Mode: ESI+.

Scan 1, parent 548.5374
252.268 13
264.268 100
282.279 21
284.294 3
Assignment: ceramide; Cer 18:1;O2/18:0; C36H71NO3; [M+H-H2O]+. It comes off at 48.3 min.
Peak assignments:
282.279 C18H36NO+
264.268 C18H34N+
252.268 C17H34N+

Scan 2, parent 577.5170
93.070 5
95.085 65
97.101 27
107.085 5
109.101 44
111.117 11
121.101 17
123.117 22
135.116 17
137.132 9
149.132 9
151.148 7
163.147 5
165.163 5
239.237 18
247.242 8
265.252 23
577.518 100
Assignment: Composition C37H69O4+; not identified further. Likely class: Glycerolipids. Estimated probability 1.00. It comes off at 48.5 min.
Peak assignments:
577.518 C37H69O4+ (precursor)
265.252 C18H33O+
247.242 C18H31+
239.237 C16H31O+
165.163 C12H21+
163.147 C12H19+
151.148 C11H19+
149.132 C11H17+
137.132 C10H17+
135.116 C10H15+
123.117 C9H15+
121.101 C9H13+
111.117 C8H15+
109.101 C8H13+
107.085 C8H11+
97.101 C7H13+
95.085 C7H11+
93.070 C7H9+

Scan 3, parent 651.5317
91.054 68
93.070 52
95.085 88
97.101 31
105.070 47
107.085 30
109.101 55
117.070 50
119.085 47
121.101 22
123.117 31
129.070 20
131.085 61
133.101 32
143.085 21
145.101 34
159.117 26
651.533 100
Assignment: Composition C43H71O4+; not identified further. Likely class: Glycerolipids. Estimated probability 0.97. It comes off at 48.9 min.
Peak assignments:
651.533 C43H71O4+ (precursor)
159.117 C12H15+
145.101 C11H13+
143.085 C11H11+
133.101 C10H13+
131.085 C10H11+
129.070 C10H9+
123.117 C9H15+
121.101 C9H13+
119.085 C9H11+
117.070 C9H9+
109.101 C8H13+
107.085 C8H11+
105.070 C8H9+
97.101 C7H13+
95.085 C7H11+
93.070 C7H9+
91.054 C7H7+

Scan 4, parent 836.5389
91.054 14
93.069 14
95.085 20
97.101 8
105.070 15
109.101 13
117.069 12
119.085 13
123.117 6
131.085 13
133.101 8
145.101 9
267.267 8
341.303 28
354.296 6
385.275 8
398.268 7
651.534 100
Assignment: Level 3: PS 40:6 | C46H78NO10P | [M+H]+. It comes off at 49.0 min.
Peak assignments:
341.303 C21H41O3+
267.267 C18H35O+
145.101 C11H13+
133.101 C10H13+
131.085 C10H11+
123.117 C9H15+
119.085 C9H11+
117.069 C9H9+
109.101 C8H13+
105.070 C8H9+
97.101 C7H13+
95.085 C7H11+
93.069 C7H9+
91.054 C7H7+

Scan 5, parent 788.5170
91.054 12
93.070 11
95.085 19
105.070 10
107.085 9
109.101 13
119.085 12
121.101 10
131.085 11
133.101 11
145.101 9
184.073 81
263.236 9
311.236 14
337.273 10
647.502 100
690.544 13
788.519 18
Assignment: Composition C45H75NO8P+; not identified further. Likely class: Glycerophospholipids. Estimated probability 1.00. It comes off at 49.4 min.
Peak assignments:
788.519 C45H75NO8P+ (precursor)
690.544 C45H72NO4+ (H3PO4 lost)
647.502 C43H67O4+
337.273 C21H37O3+
311.236 C22H31O+
263.236 C18H31O+
184.073 C5H15NO4P+
145.101 C11H13+
133.101 C10H13+
131.085 C10H11+
121.101 C9H13+
119.085 C9H11+
109.101 C8H13+
107.085 C8H11+
105.070 C8H9+
95.085 C7H11+
93.070 C7H9+
91.054 C7H7+

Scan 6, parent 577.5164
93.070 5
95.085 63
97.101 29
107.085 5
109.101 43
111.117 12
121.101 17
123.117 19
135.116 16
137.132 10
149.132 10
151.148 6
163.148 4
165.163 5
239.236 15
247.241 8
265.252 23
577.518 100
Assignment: Composition C37H69O4+; not identified further. Likely class: Glycerolipids. Estimated probability 1.00. It comes off at 49.6 min.
Peak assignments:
577.518 C37H69O4+ (precursor)
265.252 C18H33O+
247.241 C18H31+
239.236 C16H31O+
165.163 C12H21+
163.148 C12H19+
151.148 C11H19+
149.132 C11H17+
137.132 C10H17+
135.116 C10H15+
123.117 C9H15+
121.101 C9H13+
111.117 C8H15+
109.101 C8H13+
107.085 C8H11+
97.101 C7H13+
95.085 C7H11+
93.070 C7H9+

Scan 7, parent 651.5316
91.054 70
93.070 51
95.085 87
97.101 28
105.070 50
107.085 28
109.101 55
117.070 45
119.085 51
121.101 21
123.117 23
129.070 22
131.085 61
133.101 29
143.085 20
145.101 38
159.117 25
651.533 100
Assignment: Likely formula C43H72O5 ([M+H-H2O]+, ion C43H71O4+). Likely class: Glycerolipids. Estimated probability 0.95. It comes off at 49.9 min.
Peak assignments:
651.533 C43H71O4+ (precursor)
159.117 C12H15+
145.101 C11H13+
143.085 C11H11+
133.101 C10H13+
131.085 C10H11+
129.070 C10H9+
123.117 C9H15+
121.101 C9H13+
119.085 C9H11+
117.070 C9H9+
109.101 C8H13+
107.085 C8H11+
105.070 C8H9+
97.101 C7H13+
95.085 C7H11+
93.070 C7H9+
91.054 C7H7+

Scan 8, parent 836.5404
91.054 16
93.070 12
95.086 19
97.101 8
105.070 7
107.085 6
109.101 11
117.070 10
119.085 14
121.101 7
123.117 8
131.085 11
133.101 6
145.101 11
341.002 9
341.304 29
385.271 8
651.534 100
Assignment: Fragments are those of a phosphatidylserine. Mass fits PS 40:6, C46H78NO10P, as [M+H]+. It comes off at 50.0 min.
Peak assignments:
651.534 C43H71O4+
385.271 C18H42O6P+
341.304 C21H41O3+
145.101 C11H13+
133.101 C10H13+
131.085 C10H11+
123.117 C9H15+
121.101 C9H13+
119.085 C9H11+
117.070 C9H9+
109.101 C8H13+
107.085 C8H11+
105.070 C8H9+
97.101 C7H13+
95.086 C7H11+
93.070 C7H9+
91.054 C7H7+

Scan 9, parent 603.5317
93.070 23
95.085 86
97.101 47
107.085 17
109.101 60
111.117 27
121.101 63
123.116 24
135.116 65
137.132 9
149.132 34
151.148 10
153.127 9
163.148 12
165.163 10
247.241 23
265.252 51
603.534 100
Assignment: Likely formula C39H72O5 ([M+H-H2O]+, ion C39H71O4+). Likely class: Glycerolipids. Estimated probability 0.96. It comes off at 50.2 min.
Peak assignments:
603.534 C39H71O4+ (precursor)
265.252 C18H33O+
247.241 C18H31+
165.163 C12H21+
163.148 C12H19+
153.127 C10H17O+
151.148 C11H19+
149.132 C11H17+
137.132 C10H17+
135.116 C10H15+
123.116 C9H15+
121.101 C9H13+
111.117 C8H15+
109.101 C8H13+
107.085 C8H11+
97.101 C7H13+
95.085 C7H11+
93.070 C7H9+

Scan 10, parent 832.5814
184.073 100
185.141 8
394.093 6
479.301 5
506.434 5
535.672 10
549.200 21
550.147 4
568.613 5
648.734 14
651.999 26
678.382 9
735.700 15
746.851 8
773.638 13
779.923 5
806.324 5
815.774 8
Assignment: [M+H]+ of PC 40:7, C48H82NO8P (rule-based lipid annotation). It comes off at 50.2 min.
Peak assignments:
184.073 C5H15NO4P+

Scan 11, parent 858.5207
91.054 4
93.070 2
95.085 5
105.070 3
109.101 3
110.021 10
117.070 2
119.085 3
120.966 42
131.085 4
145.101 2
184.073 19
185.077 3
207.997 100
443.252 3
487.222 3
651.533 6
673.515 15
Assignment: Likely formula C46H78NO10P ([M+Na]+, ion C46H78NNaO10P+). Likely class: Glycerophospholipids. Estimated probability 0.97. It comes off at 50.2 min.
Peak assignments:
207.997 C3H8NNaO6P+
110.021 C3H5NNaO2+
95.085 C7H11+
91.054 C7H7+

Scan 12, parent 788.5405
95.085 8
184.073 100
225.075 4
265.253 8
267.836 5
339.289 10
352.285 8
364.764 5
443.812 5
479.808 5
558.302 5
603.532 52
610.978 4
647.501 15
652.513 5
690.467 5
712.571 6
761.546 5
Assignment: Level 3: PS 36:2 | C42H78NO10P | [M+H]+. It comes off at 50.5 min.
Peak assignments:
690.467 C36H69NO9P+ (C6H10O lost)
652.513 C38H70NO7+
647.501 C36H72O7P+
603.532 C39H71O4+
352.285 C21H38NO3+
339.289 C21H39O3+
225.075 C11H13O5+
95.085 C7H11+

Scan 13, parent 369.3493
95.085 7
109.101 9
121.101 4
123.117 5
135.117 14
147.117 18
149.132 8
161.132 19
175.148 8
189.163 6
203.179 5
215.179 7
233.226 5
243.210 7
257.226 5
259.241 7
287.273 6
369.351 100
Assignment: Composition C27H45+; not identified further. Likely class: Steroids and steroid derivatives. Estimated probability 1.00. It comes off at 51.0 min.
Peak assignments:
369.351 C27H45+ (precursor)
287.273 C21H35+ (C6H10 lost)
259.241 C19H31+
257.226 C19H29+
243.210 C18H27+
233.226 C17H29+
215.179 C16H23+
203.179 C15H23+
189.163 C14H21+
175.148 C13H19+
161.132 C12H17+
149.132 C11H17+
147.117 C11H15+
135.117 C10H15+
123.117 C9H15+
121.101 C9H13+
109.101 C8H13+
95.085 C7H11+

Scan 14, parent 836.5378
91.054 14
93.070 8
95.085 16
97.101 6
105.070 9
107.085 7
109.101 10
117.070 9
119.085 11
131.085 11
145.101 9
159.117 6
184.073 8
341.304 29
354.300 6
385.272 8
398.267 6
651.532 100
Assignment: Fragments are those of a phosphatidylserine. Mass fits PS 40:6, C46H78NO10P, as [M+H]+. It comes off at 51.1 min.
Peak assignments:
354.300 C21H40NO3+
341.304 C21H41O3+
159.117 C12H15+
145.101 C11H13+
131.085 C10H11+
119.085 C9H11+
117.070 C9H9+
109.101 C8H13+
107.085 C8H11+
105.070 C8H9+
97.101 C7H13+
95.085 C7H11+
93.070 C7H9+
91.054 C7H7+

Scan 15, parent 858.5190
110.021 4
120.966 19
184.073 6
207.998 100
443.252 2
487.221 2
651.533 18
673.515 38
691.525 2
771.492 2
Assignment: Likely formula C46H78NO10P ([M+Na]+, ion C46H78NNaO10P+). Likely class: Glycerophospholipids. Estimated probability 0.98. It comes off at 51.2 min.
Peak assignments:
207.998 C3H8NNaO6P+
110.021 C3H5NNaO2+

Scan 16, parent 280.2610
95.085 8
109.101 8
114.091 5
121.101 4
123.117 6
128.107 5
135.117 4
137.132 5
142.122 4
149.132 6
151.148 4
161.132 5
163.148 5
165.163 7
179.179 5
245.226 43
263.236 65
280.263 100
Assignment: Composition C18H34NO+; not identified further. Likely class: Fatty Acyls. Estimated probability 1.00. It comes off at 51.7 min.
Peak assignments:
280.263 C18H34NO+ (precursor)
263.236 C18H31O+ (NH3 lost)
245.226 C18H29+ (H2O + NH3 lost)
179.179 C13H23+
165.163 C12H21+
163.148 C12H19+
151.148 C11H19+
149.132 C11H17+
142.122 C8H16NO+
137.132 C10H17+
135.117 C10H15+
128.107 C7H14NO+
123.117 C9H15+
121.101 C9H13+
114.091 C6H12NO+
109.101 C8H13+
95.085 C7H11+

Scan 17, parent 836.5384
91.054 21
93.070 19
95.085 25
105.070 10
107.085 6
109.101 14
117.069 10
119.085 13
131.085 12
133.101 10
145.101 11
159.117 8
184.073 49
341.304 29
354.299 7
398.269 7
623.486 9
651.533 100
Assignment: phosphatidylserine; PS 40:6; C46H78NO10P; [M+H]+. It comes off at 52.1 min.
Peak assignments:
623.486 C37H67O7+
398.269 C25H36NO3+
354.299 C21H40NO3+
341.304 C21H41O3+
159.117 C12H15+
145.101 C11H13+
133.101 C10H13+
131.085 C10H11+
119.085 C9H11+
117.069 C9H9+
109.101 C8H13+
107.085 C8H11+
105.070 C8H9+
95.085 C7H11+
93.070 C7H9+
91.054 C7H7+

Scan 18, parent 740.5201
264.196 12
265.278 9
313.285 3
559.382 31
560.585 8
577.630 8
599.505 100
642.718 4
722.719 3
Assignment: PE 36:4, C41H74NO8P, [M+H]+; phosphatidylethanolamine by its class-specific fragments. It comes off at 52.7 min.
Peak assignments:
599.505 C39H67O4+
264.196 C16H26NO2+

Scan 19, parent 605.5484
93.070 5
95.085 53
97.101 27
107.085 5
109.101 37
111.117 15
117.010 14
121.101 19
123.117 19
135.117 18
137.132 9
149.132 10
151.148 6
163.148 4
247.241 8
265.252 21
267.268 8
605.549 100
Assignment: Composition C39H73O4+; not identified further. Likely class: Glycerolipids. Estimated probability 1.00. It comes off at 52.8 min.
Peak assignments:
605.549 C39H73O4+ (precursor)
267.268 C18H35O+
265.252 C18H33O+
247.241 C18H31+
163.148 C12H19+
151.148 C11H19+
149.132 C11H17+
137.132 C10H17+
135.117 C10H15+
123.117 C9H15+
121.101 C9H13+
111.117 C8H15+
109.101 C8H13+
107.085 C8H11+
97.101 C7H13+
95.085 C7H11+
93.070 C7H9+

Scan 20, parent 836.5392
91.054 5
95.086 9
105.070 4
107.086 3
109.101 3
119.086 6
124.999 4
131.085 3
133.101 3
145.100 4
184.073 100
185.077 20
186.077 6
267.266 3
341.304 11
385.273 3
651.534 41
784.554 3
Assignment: Fragments are those of a phosphatidylserine. Mass fits PS 40:6, C46H78NO10P, as [M+H]+. It comes off at 53.2 min.
Peak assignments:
341.304 C21H41O3+
119.086 C9H11+
105.070 C8H9+
95.086 C7H11+
91.054 C7H7+

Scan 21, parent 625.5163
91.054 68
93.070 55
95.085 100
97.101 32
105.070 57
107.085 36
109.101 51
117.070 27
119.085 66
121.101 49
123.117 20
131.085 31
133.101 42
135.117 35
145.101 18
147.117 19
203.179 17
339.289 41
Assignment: Likely formula C41H70O5 ([M+H-H2O]+, ion C41H69O4+). Likely class: Glycerolipids. Estimated probability 0.98. It comes off at 53.3 min.
Peak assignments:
339.289 C21H39O3+
203.179 C15H23+
147.117 C11H15+
145.101 C11H13+
135.117 C10H15+
133.101 C10H13+
131.085 C10H11+
123.117 C9H15+
121.101 C9H13+
119.085 C9H11+
117.070 C9H9+
109.101 C8H13+
107.085 C8H11+
105.070 C8H9+
97.101 C7H13+
95.085 C7H11+
93.070 C7H9+
91.054 C7H7+

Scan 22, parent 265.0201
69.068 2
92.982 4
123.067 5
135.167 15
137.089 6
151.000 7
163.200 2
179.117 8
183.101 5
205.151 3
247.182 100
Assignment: No confident match or formula. It comes off at 55.3 min.

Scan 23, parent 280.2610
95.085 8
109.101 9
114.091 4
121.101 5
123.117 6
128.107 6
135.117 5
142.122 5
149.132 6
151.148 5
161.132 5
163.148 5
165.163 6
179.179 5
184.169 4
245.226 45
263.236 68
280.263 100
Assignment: Composition C18H34NO+; not identified further. Likely class: Fatty Acyls. Estimated probability 1.00. It comes off at 55.5 min.
Peak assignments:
280.263 C18H34NO+ (precursor)
263.236 C18H31O+ (NH3 lost)
245.226 C18H29+ (H2O + NH3 lost)
184.169 C11H22NO+ (C7H12 lost)
179.179 C13H23+
165.163 C12H21+
163.148 C12H19+
151.148 C11H19+
149.132 C11H17+
142.122 C8H16NO+
135.117 C10H15+
128.107 C7H14NO+
123.117 C9H15+
121.101 C9H13+
114.091 C6H12NO+
109.101 C8H13+
95.085 C7H11+

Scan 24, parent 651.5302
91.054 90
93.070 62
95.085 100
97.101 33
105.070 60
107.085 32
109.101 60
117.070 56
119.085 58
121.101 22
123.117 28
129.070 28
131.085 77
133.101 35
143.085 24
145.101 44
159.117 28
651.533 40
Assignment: Likely formula C43H72O5 ([M+H-H2O]+, ion C43H71O4+). Likely class: Glycerolipids. Estimated probability 0.95. It comes off at 55.6 min.
Peak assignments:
651.533 C43H71O4+ (precursor)
159.117 C12H15+
145.101 C11H13+
143.085 C11H11+
133.101 C10H13+
131.085 C10H11+
129.070 C10H9+
123.117 C9H15+
121.101 C9H13+
119.085 C9H11+
117.070 C9H9+
109.101 C8H13+
107.085 C8H11+
105.070 C8H9+
97.101 C7H13+
95.085 C7H11+
93.070 C7H9+
91.054 C7H7+

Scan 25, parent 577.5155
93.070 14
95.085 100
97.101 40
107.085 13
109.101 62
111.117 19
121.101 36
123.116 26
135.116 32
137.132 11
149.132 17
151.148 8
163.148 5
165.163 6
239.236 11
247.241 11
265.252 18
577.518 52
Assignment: Composition C37H69O4+; not identified further. Likely class: Glycerolipids. Estimated probability 1.00. It comes off at 55.6 min.
Peak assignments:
577.518 C37H69O4+ (precursor)
265.252 C18H33O+
247.241 C18H31+
239.236 C16H31O+
165.163 C12H21+
163.148 C12H19+
151.148 C11H19+
149.132 C11H17+
137.132 C10H17+
135.116 C10H15+
123.116 C9H15+
121.101 C9H13+
111.117 C8H15+
109.101 C8H13+
107.085 C8H11+
97.101 C7H13+
95.085 C7H11+
93.070 C7H9+

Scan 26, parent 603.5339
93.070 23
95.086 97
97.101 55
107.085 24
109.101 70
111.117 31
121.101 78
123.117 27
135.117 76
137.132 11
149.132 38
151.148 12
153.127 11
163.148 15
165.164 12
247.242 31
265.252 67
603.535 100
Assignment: Likely formula C39H72O5 ([M+H-H2O]+, ion C39H71O4+). Likely class: Glycerolipids. Estimated probability 0.96. It comes off at 56.0 min.
Peak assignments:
603.535 C39H71O4+ (precursor)
265.252 C18H33O+
247.242 C18H31+
165.164 C12H21+
163.148 C12H19+
153.127 C10H17O+
151.148 C11H19+
149.132 C11H17+
137.132 C10H17+
135.117 C10H15+
123.117 C9H15+
121.101 C9H13+
111.117 C8H15+
109.101 C8H13+
107.085 C8H11+
97.101 C7H13+
95.086 C7H11+
93.070 C7H9+

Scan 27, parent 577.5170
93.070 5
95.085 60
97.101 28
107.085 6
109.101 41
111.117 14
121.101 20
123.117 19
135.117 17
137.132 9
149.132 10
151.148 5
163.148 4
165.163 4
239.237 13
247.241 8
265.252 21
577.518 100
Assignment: Composition C37H69O4+; not identified further. Likely class: Glycerolipids. Estimated probability 1.00. It comes off at 56.9 min.
Peak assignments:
577.518 C37H69O4+ (precursor)
265.252 C18H33O+
247.241 C18H31+
239.237 C16H31O+
165.163 C12H21+
163.148 C12H19+
151.148 C11H19+
149.132 C11H17+
137.132 C10H17+
135.117 C10H15+
123.117 C9H15+
121.101 C9H13+
111.117 C8H15+
109.101 C8H13+
107.085 C8H11+
97.101 C7H13+
95.085 C7H11+
93.070 C7H9+

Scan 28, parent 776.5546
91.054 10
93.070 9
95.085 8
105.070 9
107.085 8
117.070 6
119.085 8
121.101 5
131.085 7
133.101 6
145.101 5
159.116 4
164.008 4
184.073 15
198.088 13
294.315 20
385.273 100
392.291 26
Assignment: Composition C45H79NO7P+; not identified further. Likely class: Glycerophospholipids. Estimated probability 1.00. It comes off at 57.0 min.
Peak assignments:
392.291 C20H43NO4P+
385.273 C25H37O3+
294.315 C20H40N+
198.088 C6H17NO4P+
184.073 C5H15NO4P+
145.101 C11H13+
133.101 C10H13+
131.085 C10H11+
121.101 C9H13+
119.085 C9H11+
117.070 C9H9+
107.085 C8H11+
105.070 C8H9+
95.085 C7H11+
93.070 C7H9+
91.054 C7H7+

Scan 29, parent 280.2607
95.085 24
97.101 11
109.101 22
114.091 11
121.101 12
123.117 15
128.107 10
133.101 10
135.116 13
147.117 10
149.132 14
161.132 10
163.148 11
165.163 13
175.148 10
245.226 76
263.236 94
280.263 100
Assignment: Formula only (level 4): C18H33NO, [M+H]+. It comes off at 57.8 min.
Peak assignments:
280.263 C18H34NO+ (precursor)
263.236 C18H31O+ (NH3 lost)
245.226 C18H29+ (H2O + NH3 lost)
165.163 C12H21+
163.148 C12H19+
149.132 C11H17+
147.117 C11H15+
135.116 C10H15+
133.101 C10H13+
128.107 C7H14NO+
123.117 C9H15+
121.101 C9H13+
114.091 C6H12NO+
109.101 C8H13+
97.101 C7H13+
95.085 C7H11+

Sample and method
Organism: Mus musculus
MS platform: LTQ Orbitrap Velos
Sample metadata: extract: MPLEx chloroform/methanol, lipid phase; method: LC-MS/MS lipidomics, positive mode, C18 150 mm; strain: C57BL/6J; treatment: wild-type West Nile virus; time: 4 days; material: brain cortex
Project: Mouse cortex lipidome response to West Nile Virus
Keywords: omics, lipidomics, WNV
MassIVE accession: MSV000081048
